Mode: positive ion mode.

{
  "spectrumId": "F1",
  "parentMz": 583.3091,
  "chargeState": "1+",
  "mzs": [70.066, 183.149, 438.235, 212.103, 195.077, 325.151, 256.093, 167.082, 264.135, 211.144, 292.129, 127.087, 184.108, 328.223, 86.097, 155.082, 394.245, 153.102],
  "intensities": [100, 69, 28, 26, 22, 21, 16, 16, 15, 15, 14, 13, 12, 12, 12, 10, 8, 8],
  "annotation": ["C4H8N+", "C10H19N2O+", "C20H32N5O6+", "C9H14N3O3+", "C9H11N2O3+", "C14H21N4O5+", "C10H14N3O5+", "C8H11N2O2+", "C13H18N3O3+", "C11H19N2O2+", "C14H18N3O4+", "C6H11N2O+", "C8H14N3O2+", "C16H30N3O4+", "C5H12N+", "C7H11N2O2+", "C19H32N5O4+", "C8H13N2O+"]
}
Ion C26H43N6O9+, likely [M+H]+ of C26H42N6O9; structure open. (p = 0.95). Eluted at 162 s.

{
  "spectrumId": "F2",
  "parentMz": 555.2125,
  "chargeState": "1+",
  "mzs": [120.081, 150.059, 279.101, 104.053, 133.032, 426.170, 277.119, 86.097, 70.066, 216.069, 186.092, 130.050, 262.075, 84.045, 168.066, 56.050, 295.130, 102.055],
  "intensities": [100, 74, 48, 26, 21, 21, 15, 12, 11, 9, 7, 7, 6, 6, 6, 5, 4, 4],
  "annotation": ["C8H10N+", "C5H12NO2S+", "", "C4H10NS+", "C5H9O2S+", "C19H28N3O6S+", "C14H17N2O4+", "C5H12N+", "C4H8N+", "C9H14NO3S+", "C12H12NO+", "C5H8NO3+", "C10H16NO5S+", "C4H6NO+", "C8H10NO3+", "C3H6N+", "C14H19N2O5+", "C4H8NO2+"]
}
Ion C24H35N4O9S+, likely [M+H]+ of C24H34N4O9S; structure open. (p = 0.98). Eluted at 169 s.
Candidates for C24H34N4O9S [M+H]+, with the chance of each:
CSCCC(NC(=O)CCC(NC(=O)C(Cc1ccccc1)NC(=O)CCC(N)C(=O)O)C(=O)O)C(=O)O (in silico), p=13%
other, p=87%

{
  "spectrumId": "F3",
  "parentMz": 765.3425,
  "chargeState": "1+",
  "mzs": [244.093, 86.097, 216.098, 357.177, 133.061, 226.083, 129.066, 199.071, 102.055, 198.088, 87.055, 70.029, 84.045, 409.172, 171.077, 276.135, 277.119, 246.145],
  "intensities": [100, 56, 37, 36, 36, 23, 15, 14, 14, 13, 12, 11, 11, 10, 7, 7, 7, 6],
  "annotation": ["C9H14N3O5+", "C5H12N+", "C8H14N3O4+", "C15H25N4O6+", "C4H9N2O3+", "C9H12N3O4+", "C5H9N2O2+", "C8H11N2O4+", "C4H8NO2+", "C8H12N3O3+", "C3H7N2O+", "C3H4NO+", "C4H6NO+", "", "C7H11N2O3+", "C14H18N3O3+", "", "C10H20N3O4+"]
}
Ion C33H49N8O13+, likely [M+H]+ of C33H48N8O13; structure open. Class: Polypeptides. (p = 0.98). Eluted at 170 s.
Candidates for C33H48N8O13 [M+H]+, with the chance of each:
CCC(C)C(NC(=O)C(CCC(N)=O)NC(=O)C(N)CC(=O)O)C(=O)NC(CC(=O)O)C(=O)NC(CCC(N)=O)C(=O)NC(Cc1ccccc1)C(=O)O (in silico), p=16%
other, p=84%

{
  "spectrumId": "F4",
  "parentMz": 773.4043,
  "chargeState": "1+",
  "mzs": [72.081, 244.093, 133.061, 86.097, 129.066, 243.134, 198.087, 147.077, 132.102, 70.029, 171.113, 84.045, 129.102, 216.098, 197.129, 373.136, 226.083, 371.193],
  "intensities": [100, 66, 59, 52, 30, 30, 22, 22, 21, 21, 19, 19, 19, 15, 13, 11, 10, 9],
  "annotation": ["C4H10N+", "C9H14N3O5+", "C4H9N2O3+", "C5H12N+", "C5H9N2O2+", "C11H19N2O4+", "C8H12N3O3+", "C5H11N2O3+", "C6H14NO2+", "C3H4NO+", "C8H15N2O2+", "C4H6NO+", "C6H13N2O+", "C8H14N3O4+", "C10H17N2O2+", "C14H21N4O8+", "", "C16H27N4O6+"]
}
Ion C33H57N8O13+, likely [M+H]+ of C33H56N8O13; structure open. (p = 0.92). Eluted at 179 s.

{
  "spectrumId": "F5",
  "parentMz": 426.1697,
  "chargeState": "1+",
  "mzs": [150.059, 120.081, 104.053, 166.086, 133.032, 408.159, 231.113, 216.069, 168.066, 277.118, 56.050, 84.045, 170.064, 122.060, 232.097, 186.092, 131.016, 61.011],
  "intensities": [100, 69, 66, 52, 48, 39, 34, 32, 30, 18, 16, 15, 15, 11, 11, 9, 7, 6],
  "annotation": ["C5H12NO2S+", "", "C4H10NS+", "", "C5H9O2S+", "C19H26N3O5S+ (loss of H2O)", "C13H15N2O2+", "C9H14NO3S+", "C8H10NO3+", "C14H17N2O4+", "C3H6N+", "C4H6NO+", "C8H12NOS+", "C7H8NO+", "C13H14NO3+", "", "C5H7O2S+", "C2H5S+"]
}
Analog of gamma-Glutamylmethionine (CSCCC(N=C(O)CCC(N)C(=O)O)C(=O)O); mass difference +147.0684, +C9H9NO. Likely C19H27N3O6S, observed as [M+H]+. The link is tentative. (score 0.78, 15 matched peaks). Eluted at 180 s.

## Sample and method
Species named by the depositors: Bacteria
Acquired on: Q Exactive
Strain: JB182
Title: Cheese culture extracts 20190516
Accession: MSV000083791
